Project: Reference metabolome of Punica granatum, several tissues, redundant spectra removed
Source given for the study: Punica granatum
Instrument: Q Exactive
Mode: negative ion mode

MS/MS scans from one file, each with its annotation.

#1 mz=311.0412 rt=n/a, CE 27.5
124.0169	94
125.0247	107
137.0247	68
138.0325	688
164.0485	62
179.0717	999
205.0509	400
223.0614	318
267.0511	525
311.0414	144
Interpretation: Ion C13H11O9-, likely [M-H]- of C13H12O9; structure open. Estimated probability 1.00.
Peak assignments: 125.0247 C6H5O3- | 137.0247 C7H5O3- | 138.0325 C7H6O3-• | 179.0717 C10H11O3- | 205.0509 C11H9O4- | 223.0614 C11H11O5- (C2O4 lost) | 267.0511 C12H11O7- (CO2 lost) | 311.0414 precursor

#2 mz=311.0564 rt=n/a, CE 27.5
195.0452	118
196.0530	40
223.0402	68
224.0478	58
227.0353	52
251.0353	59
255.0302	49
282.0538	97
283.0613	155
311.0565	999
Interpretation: Composition C17H11O6-; not identified further. Estimated probability 1.00.
Peak assignments: 195.0452 C13H7O2- | 196.0530 C13H8O2-• | 224.0478 C14H8O3-• | 227.0353 C13H7O4- (C4H4O2 lost) | 282.0538 C16H10O5-• | 283.0613 C16H11O5- (CO lost) | 311.0565 precursor

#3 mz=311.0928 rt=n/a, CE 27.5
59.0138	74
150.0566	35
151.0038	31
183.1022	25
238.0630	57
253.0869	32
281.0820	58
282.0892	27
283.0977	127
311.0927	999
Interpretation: Composition C18H15O5-; not identified further. Estimated probability 1.00.
Peak assignments: 59.0138 C2H3O2- | 238.0630 C15H10O3-• | 253.0869 C16H13O3- (C2H2O2 lost) | 281.0820 C17H13O4- (CH2O lost) | 283.0977 C17H15O4- (CO lost) | 311.0927 precursor

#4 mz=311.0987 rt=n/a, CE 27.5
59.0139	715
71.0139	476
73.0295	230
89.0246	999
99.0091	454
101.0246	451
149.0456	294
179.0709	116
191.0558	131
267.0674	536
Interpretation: Ion C11H19O10-, likely [M-H]- of C11H20O10; structure open. Class: Organooxygen compounds. Estimated probability 0.94.
Chance of each structure for C11H20O10 [M-H]-: OCC1(O)COC(OCC2OC(O)C(O)C(O)C2O)C1O (0.11) | other (0.89)
Peak assignments: 59.0139 C2H3O2- | 71.0139 C3H3O2- | 73.0295 C3H5O2- | 89.0246 C3H5O3- | 99.0091 C4H3O3- | 101.0246 C4H5O3- | 149.0456 C5H9O5- | 179.0709 C10H11O3- | 191.0558 C7H11O6-

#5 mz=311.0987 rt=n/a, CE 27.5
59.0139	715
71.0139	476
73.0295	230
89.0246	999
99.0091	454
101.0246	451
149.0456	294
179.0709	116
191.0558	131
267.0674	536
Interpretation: Ion C11H19O10-, likely [M-H]- of C11H20O10; structure open. Class: Organooxygen compounds. Estimated probability 0.94.
Chance of each structure for C11H20O10 [M-H]-: OCC1(O)COC(OCC2OC(O)C(O)C(O)C2O)C1O (0.11) | other (0.89)
Peak assignments: 59.0139 C2H3O2- | 71.0139 C3H3O2- | 73.0295 C3H5O2- | 89.0246 C3H5O3- | 99.0091 C4H3O3- | 101.0246 C4H5O3- | 149.0456 C5H9O5- | 179.0709 C10H11O3- | 191.0558 C7H11O6-
